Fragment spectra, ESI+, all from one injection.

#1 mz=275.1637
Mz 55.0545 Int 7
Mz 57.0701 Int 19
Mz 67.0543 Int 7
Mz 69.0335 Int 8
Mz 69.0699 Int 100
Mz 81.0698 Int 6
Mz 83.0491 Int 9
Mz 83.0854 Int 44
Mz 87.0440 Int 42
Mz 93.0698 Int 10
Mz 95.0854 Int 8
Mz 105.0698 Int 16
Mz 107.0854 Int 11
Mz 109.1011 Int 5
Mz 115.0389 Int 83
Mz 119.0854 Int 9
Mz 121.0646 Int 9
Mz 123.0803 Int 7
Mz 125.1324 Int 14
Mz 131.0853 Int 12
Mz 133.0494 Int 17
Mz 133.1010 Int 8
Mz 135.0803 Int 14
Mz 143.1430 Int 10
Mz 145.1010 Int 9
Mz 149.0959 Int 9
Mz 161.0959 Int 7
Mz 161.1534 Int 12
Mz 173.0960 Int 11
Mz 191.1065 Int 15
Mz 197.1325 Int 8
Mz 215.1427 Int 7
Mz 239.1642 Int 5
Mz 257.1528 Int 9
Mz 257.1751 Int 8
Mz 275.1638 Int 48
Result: Composition C17H23O3+; not identified further. RT 277 s.
Fragment ions: 55.0545: C4H7+; 57.0701: C4H9+; 67.0543: C5H7+; 69.0335: C4H5O+; 69.0699: C5H9+; 81.0698: C6H9+; 83.0491: C5H7O+; 83.0854: C6H11+; 87.0440: C4H7O2+; 93.0698: C7H9+; 95.0854: C7H11+; 105.0698: C8H9+; 107.0854: C8H11+; 109.1011: C8H13+; 115.0389: C5H7O3+; 119.0854: C9H11+; 121.0646: C8H9O+; 123.0803: C8H11O+; 125.1324: C9H17+; 131.0853: C10H11+; 133.1010: C10H13+; 135.0803: C9H11O+; 143.1430: C9H19O+; 145.1010: C11H13+; 149.0959: C10H13O+; 161.0959: C11H13O+; 173.0960: C12H13O+; 191.1065: C12H15O2+ (C5H8O lost); 197.1325: C15H17+ (C2H6O3 lost); 215.1427: C15H19O+ (C2H4O2 lost); 257.1528: C17H21O2+ (H2O lost); 275.1638: C17H23O3+ (precursor)

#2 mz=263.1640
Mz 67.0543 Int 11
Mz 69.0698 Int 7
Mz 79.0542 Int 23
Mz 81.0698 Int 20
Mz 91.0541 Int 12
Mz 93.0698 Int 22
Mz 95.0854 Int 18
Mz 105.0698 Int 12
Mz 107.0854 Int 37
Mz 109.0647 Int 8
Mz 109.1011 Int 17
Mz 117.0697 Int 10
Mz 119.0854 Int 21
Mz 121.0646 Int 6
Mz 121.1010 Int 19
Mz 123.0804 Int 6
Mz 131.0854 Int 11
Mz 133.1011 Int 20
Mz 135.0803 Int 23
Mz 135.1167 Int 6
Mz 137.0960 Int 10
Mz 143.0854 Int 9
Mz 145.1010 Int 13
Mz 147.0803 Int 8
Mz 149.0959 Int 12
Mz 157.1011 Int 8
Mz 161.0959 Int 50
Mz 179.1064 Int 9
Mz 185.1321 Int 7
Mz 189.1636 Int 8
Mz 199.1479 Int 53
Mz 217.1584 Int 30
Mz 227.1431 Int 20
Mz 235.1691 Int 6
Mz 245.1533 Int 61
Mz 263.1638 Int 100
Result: Composition C16H23O3+; not identified further. RT 282 s.
Fragment ions: 67.0543: C5H7+; 69.0698: C5H9+; 79.0542: C6H7+; 81.0698: C6H9+; 91.0541: C7H7+; 93.0698: C7H9+; 95.0854: C7H11+; 105.0698: C8H9+; 107.0854: C8H11+; 109.0647: C7H9O+; 109.1011: C8H13+; 117.0697: C9H9+; 119.0854: C9H11+; 121.0646: C8H9O+; 121.1010: C9H13+; 123.0804: C8H11O+; 131.0854: C10H11+; 133.1011: C10H13+; 135.0803: C9H11O+; 135.1167: C10H15+; 137.0960: C9H13O+; 143.0854: C11H11+; 145.1010: C11H13+; 147.0803: C10H11O+; 149.0959: C10H13O+; 157.1011: C12H13+; 161.0959: C11H13O+; 179.1064: C11H15O2+ (C5H8O lost); 185.1321: C14H17+ (C2H6O3 lost); 189.1636: C14H21+ (C2H2O3 lost); 199.1479: C15H19+ (CH2O2 + H2O lost); 217.1584: C15H21O+ (CH2O2 lost); 227.1431: C16H19O+ (2 H2O lost); 235.1691: C15H23O2+ (CO lost); 245.1533: C16H21O2+ (H2O lost); 263.1638: C16H23O3+ (precursor)

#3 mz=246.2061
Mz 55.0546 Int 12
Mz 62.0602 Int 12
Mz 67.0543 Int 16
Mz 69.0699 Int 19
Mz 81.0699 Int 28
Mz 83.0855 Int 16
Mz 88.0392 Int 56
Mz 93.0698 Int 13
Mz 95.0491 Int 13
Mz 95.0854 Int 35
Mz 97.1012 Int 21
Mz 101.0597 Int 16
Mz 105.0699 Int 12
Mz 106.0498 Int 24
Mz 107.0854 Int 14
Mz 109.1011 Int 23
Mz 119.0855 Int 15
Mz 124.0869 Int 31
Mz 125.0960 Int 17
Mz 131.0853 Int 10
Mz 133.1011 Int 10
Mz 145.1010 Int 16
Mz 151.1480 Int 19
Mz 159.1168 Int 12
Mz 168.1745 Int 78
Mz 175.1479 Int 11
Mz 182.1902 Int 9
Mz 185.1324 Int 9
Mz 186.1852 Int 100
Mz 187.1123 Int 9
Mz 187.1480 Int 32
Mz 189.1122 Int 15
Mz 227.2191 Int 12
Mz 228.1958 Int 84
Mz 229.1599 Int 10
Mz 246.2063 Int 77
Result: Likely formula C13H27NO3 ([M+H]+, ion C13H28NO3+). RT 266 s.
Fragment ions: 55.0546: C4H7+; 62.0602: C2H8NO+; 67.0543: C5H7+; 69.0699: C5H9+; 81.0699: C6H9+; 83.0855: C6H11+; 88.0392: C3H6NO2+; 93.0698: C7H9+; 95.0491: C6H7O+; 95.0854: C7H11+; 97.1012: C7H13+; 101.0597: C5H9O2+; 105.0699: C8H9+; 106.0498: C3H8NO3+; 107.0854: C8H11+; 109.1011: C8H13+; 119.0855: C9H11+; 125.0960: C8H13O+; 131.0853: C10H11+; 133.1011: C10H13+; 151.1480: C11H19+ (C2H9NO3 lost); 168.1745: C11H22N+ (C2H6O3 lost); 175.1479: C13H19+ (H9NO3 lost); 182.1902: C12H24N+ (CH2O2 + H2O lost); 186.1852: C11H24NO+ (C2H4O2 lost); 228.1958: C13H26NO2+ (H2O lost); 246.2063: C13H28NO3+ (precursor)

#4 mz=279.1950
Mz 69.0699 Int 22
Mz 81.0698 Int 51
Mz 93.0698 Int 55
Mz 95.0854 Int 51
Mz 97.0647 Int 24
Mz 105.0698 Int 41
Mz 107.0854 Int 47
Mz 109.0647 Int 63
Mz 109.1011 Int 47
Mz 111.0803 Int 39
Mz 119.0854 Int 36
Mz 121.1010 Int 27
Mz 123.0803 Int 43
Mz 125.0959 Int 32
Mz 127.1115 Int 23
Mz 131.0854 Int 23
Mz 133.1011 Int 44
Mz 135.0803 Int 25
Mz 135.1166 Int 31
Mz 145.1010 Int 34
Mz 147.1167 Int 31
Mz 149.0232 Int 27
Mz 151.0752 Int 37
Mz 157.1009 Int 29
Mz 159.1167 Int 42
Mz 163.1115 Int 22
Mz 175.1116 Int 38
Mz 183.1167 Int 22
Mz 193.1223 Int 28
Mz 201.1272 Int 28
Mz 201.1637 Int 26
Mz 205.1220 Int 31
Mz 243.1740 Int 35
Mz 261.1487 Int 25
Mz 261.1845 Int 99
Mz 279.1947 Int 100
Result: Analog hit: 8-[3-oxo-2-[(E)-pent-2-enyl]cyclopenten-1-yl]octanoic acid | CCC=CCC1=C(CCCCCCCC(=O)O)CCC1=O | [M+H]+ | delta -14.0157 | -CH2. So [M+H]+ of C17H26O3. The link is tentative. RT 275 s.
Fragment ions: 81.0698: C6H9+; 93.0698: C7H9+; 95.0854: C7H11+; 97.0647: C6H9O+; 105.0698: C8H9+; 107.0854: C8H11+; 109.0647: C7H9O+; 109.1011: C8H13+; 119.0854: C9H11+; 121.1010: C9H13+; 123.0803: C8H11O+; 131.0854: C10H11+; 133.1011: C10H13+; 135.0803: C9H11O+; 135.1166: C10H15+; 145.1010: C11H13+; 147.1167: C11H15+; 159.1167: C12H15+; 163.1115: C11H15O+; 183.1167: C14H15+ (C3H12O3 lost); 201.1272: C14H17O+ (C3H10O2 lost); 205.1220: C13H17O2+ (C4H10O lost); 243.1740: C17H23O+ (2 H2O lost); 261.1845: C17H25O2+ (H2O lost); 279.1947: C17H27O3+ (precursor)

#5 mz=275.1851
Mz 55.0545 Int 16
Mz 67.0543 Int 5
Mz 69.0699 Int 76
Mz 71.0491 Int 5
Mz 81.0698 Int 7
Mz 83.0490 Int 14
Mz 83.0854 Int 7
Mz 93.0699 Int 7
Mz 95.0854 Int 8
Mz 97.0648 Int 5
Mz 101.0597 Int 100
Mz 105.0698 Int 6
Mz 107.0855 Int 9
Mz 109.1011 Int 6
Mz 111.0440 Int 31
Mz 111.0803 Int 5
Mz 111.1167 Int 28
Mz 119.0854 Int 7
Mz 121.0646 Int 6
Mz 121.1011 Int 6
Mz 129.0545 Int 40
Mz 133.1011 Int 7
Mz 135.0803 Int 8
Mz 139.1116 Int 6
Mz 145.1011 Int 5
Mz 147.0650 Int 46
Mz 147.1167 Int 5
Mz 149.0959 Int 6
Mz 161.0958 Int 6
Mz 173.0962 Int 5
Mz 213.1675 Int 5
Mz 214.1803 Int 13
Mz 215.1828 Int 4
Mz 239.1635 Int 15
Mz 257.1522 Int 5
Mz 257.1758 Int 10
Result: Likely formula C14H26O5 ([M+H]+, ion C14H27O5+). RT 269 s.
Fragment ions: 55.0545: C4H7+; 67.0543: C5H7+; 69.0699: C5H9+; 71.0491: C4H7O+; 81.0698: C6H9+; 83.0490: C5H7O+; 83.0854: C6H11+; 93.0699: C7H9+; 95.0854: C7H11+; 97.0648: C6H9O+; 101.0597: C5H9O2+; 105.0698: C8H9+; 107.0855: C8H11+; 109.1011: C8H13+; 111.0440: C6H7O2+; 111.0803: C7H11O+; 111.1167: C8H15+; 119.0854: C9H11+; 121.0646: C8H9O+; 121.1011: C9H13+; 129.0545: C6H9O3+; 133.1011: C10H13+; 135.0803: C9H11O+; 139.1116: C9H15O+; 145.1011: C11H13+; 147.0650: C6H11O4+; 147.1167: C11H15+; 149.0959: C10H13O+; 161.0958: C11H13O+; 173.0962: C12H13O+; 239.1635: C14H23O3+ (2 H2O lost)

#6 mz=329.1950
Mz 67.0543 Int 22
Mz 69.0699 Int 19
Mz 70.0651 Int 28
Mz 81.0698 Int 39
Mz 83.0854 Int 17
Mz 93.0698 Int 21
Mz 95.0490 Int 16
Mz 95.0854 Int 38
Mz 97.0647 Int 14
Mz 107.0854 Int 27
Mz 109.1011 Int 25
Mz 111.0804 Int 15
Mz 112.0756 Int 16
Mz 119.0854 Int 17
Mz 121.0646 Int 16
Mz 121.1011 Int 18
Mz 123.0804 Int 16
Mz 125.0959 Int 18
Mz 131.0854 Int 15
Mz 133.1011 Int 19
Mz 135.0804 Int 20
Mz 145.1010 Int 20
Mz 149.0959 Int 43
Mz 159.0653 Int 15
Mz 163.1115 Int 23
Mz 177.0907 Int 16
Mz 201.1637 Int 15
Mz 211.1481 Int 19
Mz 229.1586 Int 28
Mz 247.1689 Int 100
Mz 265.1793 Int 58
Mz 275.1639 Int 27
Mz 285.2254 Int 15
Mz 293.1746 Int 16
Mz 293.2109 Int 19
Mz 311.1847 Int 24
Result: Precursor ion composition C17H29O6+; no structure assigned. RT 279 s.
Fragment ions: 67.0543: C5H7+; 69.0699: C5H9+; 81.0698: C6H9+; 83.0854: C6H11+; 93.0698: C7H9+; 95.0490: C6H7O+; 95.0854: C7H11+; 97.0647: C6H9O+; 107.0854: C8H11+; 109.1011: C8H13+; 111.0804: C7H11O+; 119.0854: C9H11+; 121.0646: C8H9O+; 121.1011: C9H13+; 123.0804: C8H11O+; 125.0959: C8H13O+; 131.0854: C10H11+; 133.1011: C10H13+; 135.0804: C9H11O+; 145.1010: C11H13+; 149.0959: C10H13O+; 159.0653: C7H11O4+; 163.1115: C11H15O+; 177.0907: C11H13O2+; 201.1637: C15H21+; 211.1481: C16H19+; 229.1586: C16H21O+; 247.1689: C16H23O2+ (CH6O4 lost); 265.1793: C16H25O3+ (CH2O2 + H2O lost); 275.1639: C17H23O3+ (3 H2O lost); 293.1746: C17H25O4+ (2 H2O lost); 311.1847: C17H27O5+ (H2O lost)

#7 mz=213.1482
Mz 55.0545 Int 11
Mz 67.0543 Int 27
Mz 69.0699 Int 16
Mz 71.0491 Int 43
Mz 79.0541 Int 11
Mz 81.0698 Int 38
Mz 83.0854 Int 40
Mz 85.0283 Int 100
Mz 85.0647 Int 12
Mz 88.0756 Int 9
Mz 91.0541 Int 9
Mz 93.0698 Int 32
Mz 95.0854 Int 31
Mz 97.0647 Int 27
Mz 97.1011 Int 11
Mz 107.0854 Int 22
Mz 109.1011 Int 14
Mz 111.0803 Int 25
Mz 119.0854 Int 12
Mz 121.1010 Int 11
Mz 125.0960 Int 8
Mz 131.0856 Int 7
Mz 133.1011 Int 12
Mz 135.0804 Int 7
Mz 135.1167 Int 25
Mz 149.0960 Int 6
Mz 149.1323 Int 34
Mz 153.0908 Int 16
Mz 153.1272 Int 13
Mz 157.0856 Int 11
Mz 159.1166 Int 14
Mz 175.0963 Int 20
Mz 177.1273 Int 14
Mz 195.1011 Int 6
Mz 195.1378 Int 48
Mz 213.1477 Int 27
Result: Composition C12H21O3+; not identified further. RT 277 s.
Fragment ions: 55.0545: C4H7+; 67.0543: C5H7+; 69.0699: C5H9+; 71.0491: C4H7O+; 79.0541: C6H7+; 81.0698: C6H9+; 83.0854: C6H11+; 85.0283: C4H5O2+; 85.0647: C5H9O+; 91.0541: C7H7+; 93.0698: C7H9+; 95.0854: C7H11+; 97.0647: C6H9O+; 97.1011: C7H13+; 107.0854: C8H11+; 109.1011: C8H13+; 111.0803: C7H11O+; 119.0854: C9H11+ (C3H10O3 lost); 121.1010: C9H13+ (C3H8O3 lost); 125.0960: C8H13O+ (C4H8O2 lost); 131.0856: C10H11+ (C2H10O3 lost); 133.1011: C10H13+ (C2H8O3 lost); 135.0804: C9H11O+ (C3H10O2 lost); 135.1167: C10H15+ (C2H6O3 lost); 149.0960: C10H13O+ (C2H8O2 lost); 149.1323: C11H17+ (CH2O2 + H2O lost); 153.0908: C9H13O2+ (C3H8O lost); 153.1272: C10H17O+ (C2H4O2 lost); 157.0856: C8H13O3+ (C4H8 lost); 159.1166: C12H15+ (3 H2O lost); 177.1273: C12H17O+ (2 H2O lost); 195.1378: C12H19O2+ (H2O lost); 213.1477: C12H21O3+ (precursor)

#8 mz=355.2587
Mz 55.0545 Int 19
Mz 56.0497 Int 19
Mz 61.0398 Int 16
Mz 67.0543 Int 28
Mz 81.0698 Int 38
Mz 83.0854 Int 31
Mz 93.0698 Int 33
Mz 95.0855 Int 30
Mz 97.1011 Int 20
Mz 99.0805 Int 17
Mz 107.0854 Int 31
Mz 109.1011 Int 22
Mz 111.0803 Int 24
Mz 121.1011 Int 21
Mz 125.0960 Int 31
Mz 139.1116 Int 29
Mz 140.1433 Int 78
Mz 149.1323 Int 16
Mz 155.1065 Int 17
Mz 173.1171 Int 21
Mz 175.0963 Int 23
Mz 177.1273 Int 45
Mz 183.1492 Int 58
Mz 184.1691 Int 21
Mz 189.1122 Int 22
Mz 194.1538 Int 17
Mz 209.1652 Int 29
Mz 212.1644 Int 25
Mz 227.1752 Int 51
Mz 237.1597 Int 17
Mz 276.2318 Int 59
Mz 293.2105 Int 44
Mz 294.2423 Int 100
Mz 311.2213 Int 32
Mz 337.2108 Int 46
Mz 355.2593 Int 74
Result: Best formula C19H34N2O4 as [M+H]+; not identified further. RT 263 s.
Fragment ions: 55.0545: C4H7+; 56.0497: C3H6N+; 67.0543: C5H7+; 81.0698: C6H9+; 83.0854: C6H11+; 93.0698: C7H9+; 95.0855: C7H11+; 97.1011: C7H13+; 99.0805: C6H11O+; 107.0854: C8H11+; 109.1011: C8H13+; 111.0803: C7H11O+; 121.1011: C9H13+; 125.0960: C8H13O+; 139.1116: C9H15O+; 140.1433: C9H18N+; 149.1323: C11H17+; 155.1065: C9H15O2+; 173.1171: C9H17O3+; 175.0963: C8H15O4+; 177.1273: C12H17O+; 183.1492: C10H19N2O+; 184.1691: C11H22NO+; 189.1122: C9H17O4+; 194.1538: C12H20NO+; 209.1652: C12H21N2O+; 212.1644: C12H22NO2+; 227.1752: C12H23N2O2+; 237.1597: C13H21N2O2+; 276.2318: C18H30NO+ (CH5NO3 lost); 293.2105: C18H29O3+ (CH6N2O lost); 294.2423: C18H32NO2+ (CH3NO2 lost); 311.2213: C18H31O4+ (CH4N2 lost); 355.2593: C19H35N2O4+ (precursor)

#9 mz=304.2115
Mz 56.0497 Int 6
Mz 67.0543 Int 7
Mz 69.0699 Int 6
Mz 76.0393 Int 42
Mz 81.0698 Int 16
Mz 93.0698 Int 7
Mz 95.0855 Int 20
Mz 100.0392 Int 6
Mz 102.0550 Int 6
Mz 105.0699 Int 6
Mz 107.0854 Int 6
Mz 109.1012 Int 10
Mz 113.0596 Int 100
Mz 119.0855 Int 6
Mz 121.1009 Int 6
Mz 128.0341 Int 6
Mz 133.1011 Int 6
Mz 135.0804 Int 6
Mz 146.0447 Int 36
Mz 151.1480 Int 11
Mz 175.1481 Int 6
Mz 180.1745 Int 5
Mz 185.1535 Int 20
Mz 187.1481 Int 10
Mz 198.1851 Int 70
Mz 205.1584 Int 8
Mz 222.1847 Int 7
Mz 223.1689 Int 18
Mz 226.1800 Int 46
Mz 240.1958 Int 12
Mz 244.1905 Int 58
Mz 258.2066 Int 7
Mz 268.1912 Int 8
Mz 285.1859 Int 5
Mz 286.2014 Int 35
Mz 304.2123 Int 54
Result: Likely formula C15H29NO5 ([M+H]+, ion C15H30NO5+). RT 270 s.
Fragment ions: 56.0497: C3H6N+; 67.0543: C5H7+; 69.0699: C5H9+; 76.0393: C2H6NO2+; 81.0698: C6H9+; 93.0698: C7H9+; 95.0855: C7H11+; 100.0392: C4H6NO2+; 102.0550: C4H8NO2+; 105.0699: C8H9+; 107.0854: C8H11+; 109.1012: C8H13+; 113.0596: C6H9O2+; 119.0855: C9H11+; 121.1009: C9H13+; 128.0341: C5H6NO3+; 133.1011: C10H13+; 135.0804: C9H11O+; 146.0447: C5H8NO4+; 151.1480: C11H19+; 175.1481: C13H19+; 180.1745: C12H22N+; 185.1535: C11H21O2+; 187.1481: C14H19+; 198.1851: C12H24NO+; 205.1584: C14H21O+ (CH9NO4 lost); 222.1847: C14H24NO+ (CH6O4 lost); 223.1689: C14H23O2+ (CH7NO3 lost); 226.1800: C13H24NO2+ (C2H6O3 lost); 240.1958: C14H26NO2+ (CH2O2 + H2O lost); 244.1905: C13H26NO3+ (C2H4O2 lost); 258.2066: C14H28NO3+ (CH2O2 lost); 268.1912: C15H26NO3+ (2 H2O lost); 286.2014: C15H28NO4+ (H2O lost); 304.2123: C15H30NO5+ (precursor)

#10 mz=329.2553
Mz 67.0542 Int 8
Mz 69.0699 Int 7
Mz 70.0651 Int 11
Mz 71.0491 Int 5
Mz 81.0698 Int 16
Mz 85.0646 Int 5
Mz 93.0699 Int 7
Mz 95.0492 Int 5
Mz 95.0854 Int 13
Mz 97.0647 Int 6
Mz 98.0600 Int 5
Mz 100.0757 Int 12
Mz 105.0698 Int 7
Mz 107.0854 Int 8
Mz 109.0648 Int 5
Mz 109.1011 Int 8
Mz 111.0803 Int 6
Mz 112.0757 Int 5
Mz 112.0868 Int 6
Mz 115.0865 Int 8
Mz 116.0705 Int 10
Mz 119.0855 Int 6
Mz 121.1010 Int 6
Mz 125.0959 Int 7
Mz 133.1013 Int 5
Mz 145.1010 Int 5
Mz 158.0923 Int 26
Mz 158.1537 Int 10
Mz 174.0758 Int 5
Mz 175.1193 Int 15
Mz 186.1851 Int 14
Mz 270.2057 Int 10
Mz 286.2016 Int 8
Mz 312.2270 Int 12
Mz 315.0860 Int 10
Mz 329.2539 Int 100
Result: Best ion formula, uncertain: C16H33N4O3+. RT 266 s.
Fragment ions: 67.0542: C5H7+; 69.0699: C5H9+; 70.0651: C4H8N+; 71.0491: C4H7O+; 81.0698: C6H9+; 85.0646: C5H9O+; 93.0699: C7H9+; 95.0492: C6H7O+; 95.0854: C7H11+; 97.0647: C6H9O+; 98.0600: C5H8NO+; 100.0757: C5H10NO+; 105.0698: C8H9+; 107.0854: C8H11+; 109.0648: C7H9O+; 109.1011: C8H13+; 111.0803: C7H11O+; 112.0757: C6H10NO+; 112.0868: C5H10N3+; 115.0865: C5H11N2O+; 116.0705: C5H10NO2+; 119.0855: C9H11+; 121.1010: C9H13+; 125.0959: C8H13O+; 133.1013: C10H13+; 145.1010: C11H13+; 158.0923: C6H12N3O2+; 158.1537: C9H20NO+; 175.1193: C6H15N4O2+; 186.1851: C11H24NO+; 270.2057: C15H28NO3+ (CH5N3 lost); 312.2270: C16H30N3O3+ (NH3 lost); 329.2539: C16H33N4O3+ (precursor)
Structure candidates for C16H32N4O3 [M+H]+, most likely first: C10:0 N-Acyl Arginine, CCCCCCCCCC(=O)NC(CCCNC(=N)N)C(=O)O (in silico), p=0.11; something else, p=0.89

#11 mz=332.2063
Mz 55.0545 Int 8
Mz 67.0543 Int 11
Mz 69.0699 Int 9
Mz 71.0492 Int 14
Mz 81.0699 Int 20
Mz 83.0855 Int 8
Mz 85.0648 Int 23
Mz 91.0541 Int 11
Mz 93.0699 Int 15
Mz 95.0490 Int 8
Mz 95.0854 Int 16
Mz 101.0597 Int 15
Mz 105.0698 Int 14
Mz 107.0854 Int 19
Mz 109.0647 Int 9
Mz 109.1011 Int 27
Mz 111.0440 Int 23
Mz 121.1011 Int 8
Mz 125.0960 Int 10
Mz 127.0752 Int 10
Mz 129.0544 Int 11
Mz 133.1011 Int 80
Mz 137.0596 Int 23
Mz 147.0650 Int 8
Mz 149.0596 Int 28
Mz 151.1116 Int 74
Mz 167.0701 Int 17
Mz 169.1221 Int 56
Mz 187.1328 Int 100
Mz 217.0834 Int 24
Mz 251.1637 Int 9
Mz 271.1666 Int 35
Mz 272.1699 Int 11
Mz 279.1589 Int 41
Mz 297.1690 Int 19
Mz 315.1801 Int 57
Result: Likely formula C16H26O6 ([M+NH4]+, ion C16H30NO6+). RT 281 s.
Fragment ions: 55.0545: C4H7+; 67.0543: C5H7+; 69.0699: C5H9+; 71.0492: C4H7O+; 81.0699: C6H9+; 83.0855: C6H11+; 85.0648: C5H9O+; 91.0541: C7H7+; 93.0699: C7H9+; 95.0490: C6H7O+; 95.0854: C7H11+; 101.0597: C5H9O2+; 105.0698: C8H9+; 107.0854: C8H11+; 109.0647: C7H9O+; 109.1011: C8H13+; 111.0440: C6H7O2+; 121.1011: C9H13+; 125.0960: C8H13O+; 127.0752: C7H11O2+; 129.0544: C6H9O3+; 133.1011: C10H13+; 137.0596: C8H9O2+; 147.0650: C6H11O4+; 149.0596: C9H9O2+; 151.1116: C10H15O+; 167.0701: C9H11O3+; 169.1221: C10H17O2+; 187.1328: C10H19O3+; 251.1637: C15H23O3+ (CH7NO3 lost); 279.1589: C16H23O4+ (2 H2O + NH3 lost); 297.1690: C16H25O5+ (H2O + NH3 lost); 315.1801: C16H27O6+ (NH3 lost)

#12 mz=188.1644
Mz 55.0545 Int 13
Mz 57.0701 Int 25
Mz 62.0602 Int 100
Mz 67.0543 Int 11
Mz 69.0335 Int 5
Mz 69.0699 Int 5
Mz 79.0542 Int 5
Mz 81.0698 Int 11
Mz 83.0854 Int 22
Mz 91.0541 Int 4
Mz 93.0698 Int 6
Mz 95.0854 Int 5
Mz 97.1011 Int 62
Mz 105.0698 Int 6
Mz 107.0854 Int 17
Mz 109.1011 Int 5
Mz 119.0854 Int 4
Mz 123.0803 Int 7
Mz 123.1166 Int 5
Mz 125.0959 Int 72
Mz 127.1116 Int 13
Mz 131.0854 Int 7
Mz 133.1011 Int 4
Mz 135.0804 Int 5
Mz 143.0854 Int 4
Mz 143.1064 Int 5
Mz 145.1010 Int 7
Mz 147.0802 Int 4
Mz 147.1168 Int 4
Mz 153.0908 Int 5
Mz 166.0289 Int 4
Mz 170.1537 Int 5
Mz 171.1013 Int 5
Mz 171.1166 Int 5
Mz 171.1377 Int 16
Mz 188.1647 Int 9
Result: Composition C10H22NO2+; not identified further. RT 246 s.
Fragment ions: 55.0545: C4H7+; 57.0701: C4H9+; 62.0602: C2H8NO+; 67.0543: C5H7+; 69.0335: C4H5O+; 69.0699: C5H9+; 79.0542: C6H7+; 81.0698: C6H9+; 83.0854: C6H11+; 91.0541: C7H7+ (C3H15NO2 lost); 93.0698: C7H9+ (C3H13NO2 lost); 95.0854: C7H11+ (C3H11NO2 lost); 97.1011: C7H13+ (C3H9NO2 lost); 107.0854: C8H11+ (C2H11NO2 lost); 109.1011: C8H13+ (C2H9NO2 lost); 123.1166: C9H15+ (CH7NO2 lost); 125.0959: C8H13O+ (C2H9NO lost); 127.1116: C8H15O+ (C2H7NO lost); 143.1064: C8H15O2+ (C2H7N lost); 170.1537: C10H20NO+ (H2O lost); 171.1377: C10H19O2+ (NH3 lost); 188.1647: C10H22NO2+ (precursor)

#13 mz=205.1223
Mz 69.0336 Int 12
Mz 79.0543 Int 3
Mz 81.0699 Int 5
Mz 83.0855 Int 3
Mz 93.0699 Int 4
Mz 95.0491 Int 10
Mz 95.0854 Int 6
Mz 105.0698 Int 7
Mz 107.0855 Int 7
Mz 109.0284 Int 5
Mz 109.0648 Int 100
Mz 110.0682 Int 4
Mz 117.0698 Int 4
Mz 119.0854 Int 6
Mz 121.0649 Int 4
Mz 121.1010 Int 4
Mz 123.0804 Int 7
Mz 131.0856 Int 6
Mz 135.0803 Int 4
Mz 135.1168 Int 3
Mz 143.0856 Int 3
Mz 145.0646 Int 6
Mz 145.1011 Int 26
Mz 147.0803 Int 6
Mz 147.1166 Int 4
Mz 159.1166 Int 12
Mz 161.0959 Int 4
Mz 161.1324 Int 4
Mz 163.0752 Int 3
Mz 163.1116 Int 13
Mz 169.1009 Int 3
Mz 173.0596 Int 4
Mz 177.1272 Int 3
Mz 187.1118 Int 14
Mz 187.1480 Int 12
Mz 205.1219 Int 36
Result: Composition C13H17O2+; not identified further. RT 257 s.
Fragment ions: 69.0336: C4H5O+; 81.0699: C6H9+; 93.0699: C7H9+; 95.0491: C6H7O+; 95.0854: C7H11+; 105.0698: C8H9+; 107.0855: C8H11+ (C5H6O2 lost); 109.0284: C6H5O2+ (C7H12 lost); 109.0648: C7H9O+ (C6H8O lost); 119.0854: C9H11+ (C4H6O2 lost); 121.1010: C9H13+ (C4H4O2 lost); 123.0804: C8H11O+ (C5H6O lost); 131.0856: C10H11+ (C3H6O2 lost); 145.0646: C10H9O+ (C3H8O lost); 145.1011: C11H13+ (C2H4O2 lost); 147.0803: C10H11O+ (C3H6O lost); 159.1166: C12H15+ (CH2O2 lost); 161.1324: C12H17+ (CO2 lost); 163.1116: C11H15O+ (C2H2O lost); 187.1118: C13H15O+ (H2O lost); 205.1219: C13H17O2+ (precursor)

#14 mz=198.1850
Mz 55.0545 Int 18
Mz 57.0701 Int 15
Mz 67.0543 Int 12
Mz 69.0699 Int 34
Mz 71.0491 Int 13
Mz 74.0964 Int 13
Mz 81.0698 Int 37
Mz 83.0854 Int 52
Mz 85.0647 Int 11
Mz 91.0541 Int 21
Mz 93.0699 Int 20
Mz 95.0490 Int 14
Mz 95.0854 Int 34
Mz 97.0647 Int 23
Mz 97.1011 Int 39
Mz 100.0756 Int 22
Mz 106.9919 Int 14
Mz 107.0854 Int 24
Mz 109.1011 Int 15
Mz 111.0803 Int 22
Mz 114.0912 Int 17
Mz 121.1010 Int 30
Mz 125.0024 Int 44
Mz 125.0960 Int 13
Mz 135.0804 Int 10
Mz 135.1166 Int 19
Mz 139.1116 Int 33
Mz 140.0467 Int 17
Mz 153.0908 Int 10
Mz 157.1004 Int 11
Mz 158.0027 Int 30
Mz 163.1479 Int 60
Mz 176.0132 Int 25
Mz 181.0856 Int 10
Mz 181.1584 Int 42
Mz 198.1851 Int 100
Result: Composition C12H24NO+; not identified further. Possibly an in-source product of scan 9. RT 273 s.
Fragment ions: 55.0545: C4H7+; 57.0701: C4H9+; 67.0543: C5H7+; 69.0699: C5H9+; 71.0491: C4H7O+; 74.0964: C4H12N+; 81.0698: C6H9+; 83.0854: C6H11+; 85.0647: C5H9O+; 91.0541: C7H7+; 93.0699: C7H9+; 95.0490: C6H7O+; 95.0854: C7H11+; 97.0647: C6H9O+; 97.1011: C7H13+; 100.0756: C5H10NO+ (C7H14 lost); 107.0854: C8H11+ (C4H13NO lost); 109.1011: C8H13+ (C4H11NO lost); 111.0803: C7H11O+ (C5H13N lost); 114.0912: C6H12NO+ (C6H12 lost); 121.1010: C9H13+ (C3H11NO lost); 125.0960: C8H13O+ (C4H11N lost); 135.1166: C10H15+ (C2H9NO lost); 139.1116: C9H15O+ (C3H9N lost); 163.1479: C12H19+ (H2O + NH3 lost); 181.1584: C12H21O+ (NH3 lost); 198.1851: C12H24NO+ (precursor)

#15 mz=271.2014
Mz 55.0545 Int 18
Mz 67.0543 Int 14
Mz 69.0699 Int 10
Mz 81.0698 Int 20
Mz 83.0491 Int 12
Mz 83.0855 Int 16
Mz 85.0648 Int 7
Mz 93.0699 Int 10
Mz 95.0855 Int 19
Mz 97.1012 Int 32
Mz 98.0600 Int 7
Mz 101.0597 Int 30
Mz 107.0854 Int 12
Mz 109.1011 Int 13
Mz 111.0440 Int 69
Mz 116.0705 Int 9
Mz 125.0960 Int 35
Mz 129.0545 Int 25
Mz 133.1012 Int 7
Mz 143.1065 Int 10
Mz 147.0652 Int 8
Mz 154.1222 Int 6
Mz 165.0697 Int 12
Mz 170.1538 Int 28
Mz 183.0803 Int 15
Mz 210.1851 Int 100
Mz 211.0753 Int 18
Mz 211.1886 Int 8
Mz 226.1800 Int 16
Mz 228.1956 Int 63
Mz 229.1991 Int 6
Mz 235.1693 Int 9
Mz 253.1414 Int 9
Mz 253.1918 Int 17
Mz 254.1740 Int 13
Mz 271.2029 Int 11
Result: Likely formula C14H26N2O3 ([M+H]+, ion C14H27N2O3+). RT 265 s.
Fragment ions: 55.0545: C4H7+; 67.0543: C5H7+; 69.0699: C5H9+; 81.0698: C6H9+; 83.0491: C5H7O+; 83.0855: C6H11+; 85.0648: C5H9O+; 93.0699: C7H9+; 95.0855: C7H11+; 97.1012: C7H13+; 98.0600: C5H8NO+; 101.0597: C5H9O2+; 107.0854: C8H11+; 109.1011: C8H13+; 111.0440: C6H7O2+; 116.0705: C5H10NO2+; 125.0960: C8H13O+; 129.0545: C6H9O3+; 133.1012: C10H13+; 143.1065: C8H15O2+; 154.1222: C9H16NO+; 170.1538: C10H20NO+; 210.1851: C13H24NO+ (CH3NO2 lost); 226.1800: C13H24NO2+ (CH3NO lost); 228.1956: C13H26NO2+ (HNCO lost); 254.1740: C14H24NO3+ (NH3 lost); 271.2029: C14H27N2O3+ (precursor)

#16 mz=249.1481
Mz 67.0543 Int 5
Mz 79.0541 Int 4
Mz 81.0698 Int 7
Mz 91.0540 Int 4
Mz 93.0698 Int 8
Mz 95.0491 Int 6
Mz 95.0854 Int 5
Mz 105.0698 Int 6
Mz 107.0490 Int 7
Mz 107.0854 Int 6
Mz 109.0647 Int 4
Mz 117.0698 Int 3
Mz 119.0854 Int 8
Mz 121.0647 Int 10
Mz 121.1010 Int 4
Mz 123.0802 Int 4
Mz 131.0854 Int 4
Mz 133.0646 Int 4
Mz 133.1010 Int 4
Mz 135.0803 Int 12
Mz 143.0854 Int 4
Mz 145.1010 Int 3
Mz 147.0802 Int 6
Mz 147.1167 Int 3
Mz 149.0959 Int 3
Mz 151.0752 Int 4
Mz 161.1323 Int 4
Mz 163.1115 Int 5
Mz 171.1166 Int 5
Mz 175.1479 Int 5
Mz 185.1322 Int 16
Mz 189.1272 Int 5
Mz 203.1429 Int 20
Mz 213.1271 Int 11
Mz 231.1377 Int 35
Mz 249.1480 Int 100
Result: Composition C15H21O3+; not identified further. RT 263 s.
Fragment ions: 67.0543: C5H7+; 79.0541: C6H7+; 81.0698: C6H9+; 91.0540: C7H7+; 93.0698: C7H9+; 95.0491: C6H7O+; 95.0854: C7H11+; 105.0698: C8H9+; 107.0490: C7H7O+; 107.0854: C8H11+; 109.0647: C7H9O+; 117.0698: C9H9+; 119.0854: C9H11+; 121.0647: C8H9O+; 121.1010: C9H13+; 123.0802: C8H11O+; 131.0854: C10H11+; 133.0646: C9H9O+; 133.1010: C10H13+; 135.0803: C9H11O+; 143.0854: C11H11+; 145.1010: C11H13+; 147.0802: C10H11O+; 147.1167: C11H15+; 149.0959: C10H13O+; 151.0752: C9H11O2+ (C6H10O lost); 161.1323: C12H17+ (C3H4O3 lost); 163.1115: C11H15O+ (C4H6O2 lost); 171.1166: C13H15+ (C2H6O3 lost); 175.1479: C13H19+ (C2H2O3 lost); 185.1322: C14H17+ (CH2O2 + H2O lost); 189.1272: C13H17O+ (C2H4O2 lost); 203.1429: C14H19O+ (CH2O2 lost); 213.1271: C15H17O+ (2 H2O lost); 231.1377: C15H19O2+ (H2O lost); 249.1480: C15H21O3+ (precursor)

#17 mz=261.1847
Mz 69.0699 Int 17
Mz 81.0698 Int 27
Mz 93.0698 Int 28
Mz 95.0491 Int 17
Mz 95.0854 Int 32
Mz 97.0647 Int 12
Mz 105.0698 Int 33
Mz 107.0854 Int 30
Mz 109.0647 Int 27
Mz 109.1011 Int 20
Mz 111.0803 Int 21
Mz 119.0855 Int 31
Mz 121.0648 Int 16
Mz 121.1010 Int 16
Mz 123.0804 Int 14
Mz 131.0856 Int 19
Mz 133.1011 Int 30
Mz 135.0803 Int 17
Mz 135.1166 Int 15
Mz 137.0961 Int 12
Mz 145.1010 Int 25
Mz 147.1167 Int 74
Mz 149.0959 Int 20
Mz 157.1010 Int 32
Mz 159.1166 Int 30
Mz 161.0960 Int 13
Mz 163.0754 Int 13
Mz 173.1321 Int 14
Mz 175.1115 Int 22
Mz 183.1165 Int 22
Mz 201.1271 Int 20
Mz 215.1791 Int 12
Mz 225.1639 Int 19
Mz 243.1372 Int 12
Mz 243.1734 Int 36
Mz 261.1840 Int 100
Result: Composition C17H25O2+; not identified further. RT 262 s.
Fragment ions: 69.0699: C5H9+; 81.0698: C6H9+; 93.0698: C7H9+; 95.0491: C6H7O+; 95.0854: C7H11+; 97.0647: C6H9O+; 105.0698: C8H9+; 107.0854: C8H11+; 109.0647: C7H9O+; 109.1011: C8H13+; 111.0803: C7H11O+; 119.0855: C9H11+; 121.0648: C8H9O+; 121.1010: C9H13+; 123.0804: C8H11O+; 131.0856: C10H11+; 133.1011: C10H13+; 135.0803: C9H11O+; 135.1166: C10H15+; 137.0961: C9H13O+; 145.1010: C11H13+; 147.1167: C11H15+; 149.0959: C10H13O+; 157.1010: C12H13+; 159.1166: C12H15+; 161.0960: C11H13O+; 163.0754: C10H11O2+ (C7H14 lost); 173.1321: C13H17+ (C4H8O2 lost); 175.1115: C12H15O+ (C5H10O lost); 183.1165: C14H15+ (C3H10O2 lost); 201.1271: C14H17O+ (C3H8O lost); 215.1791: C16H23+ (CH2O2 lost); 225.1639: C17H21+ (2 H2O lost); 243.1734: C17H23O+ (H2O lost); 261.1840: C17H25O2+ (precursor)

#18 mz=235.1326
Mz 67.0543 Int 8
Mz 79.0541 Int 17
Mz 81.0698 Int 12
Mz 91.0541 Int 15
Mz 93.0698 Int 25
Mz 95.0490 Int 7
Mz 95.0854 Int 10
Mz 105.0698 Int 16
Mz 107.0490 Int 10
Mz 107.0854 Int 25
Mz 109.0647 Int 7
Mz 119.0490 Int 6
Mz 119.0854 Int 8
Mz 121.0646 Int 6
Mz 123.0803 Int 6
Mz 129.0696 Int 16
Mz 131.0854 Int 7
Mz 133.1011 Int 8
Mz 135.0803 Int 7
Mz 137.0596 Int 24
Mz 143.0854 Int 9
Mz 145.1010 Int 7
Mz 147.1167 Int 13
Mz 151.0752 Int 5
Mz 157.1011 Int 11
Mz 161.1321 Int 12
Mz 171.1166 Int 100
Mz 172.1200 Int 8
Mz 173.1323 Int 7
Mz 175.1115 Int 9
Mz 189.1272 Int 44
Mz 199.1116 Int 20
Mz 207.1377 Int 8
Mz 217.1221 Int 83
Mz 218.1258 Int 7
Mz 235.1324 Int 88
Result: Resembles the [M+H]+ spectrum of parthenolide (C=C1C(=O)OC2C1CCC(C)=CCCC1(C)OC21, m/z 249.1485); the precursor differs by -CH2. Formula C14H18O3, [M+H]+. Likely change: one CH2 fewer (demethylated form or lower homolog). The link is tentative. RT 250 s.
Fragment ions: 67.0543: C5H7+; 79.0541: C6H7+; 81.0698: C6H9+; 91.0541: C7H7+; 93.0698: C7H9+; 95.0490: C6H7O+; 95.0854: C7H11+; 105.0698: C8H9+; 107.0490: C7H7O+; 107.0854: C8H11+; 109.0647: C7H9O+; 119.0490: C8H7O+; 119.0854: C9H11+; 121.0646: C8H9O+; 123.0803: C8H11O+; 129.0696: C10H9+; 131.0854: C10H11+; 133.1011: C10H13+; 137.0596: C8H9O2+ (C6H10O lost); 143.0854: C11H11+ (C3H8O3 lost); 145.1010: C11H13+ (C3H6O3 lost); 147.1167: C11H15+ (C3H4O3 lost); 151.0752: C9H11O2+ (C5H8O lost); 157.1011: C12H13+ (C2H6O3 lost); 161.1321: C12H17+ (C2H2O3 lost); 171.1166: C13H15+ (CH2O2 + H2O lost); 173.1323: C13H17+ (CH2O3 lost); 175.1115: C12H15O+ (C2H4O2 lost); 189.1272: C13H17O+ (CH2O2 lost); 199.1116: C14H15O+ (2 H2O lost); 217.1221: C14H17O2+ (H2O lost); 235.1324: C14H19O3+ (precursor)

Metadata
Source given for the study: built environment
Acquired on: Q Exactive
Run details: method: C18 positive ESI Q Exactive Plus; setting: office building; surface location: stair_handrail; extract: 50% ethanol; material: metal surface swab
Project: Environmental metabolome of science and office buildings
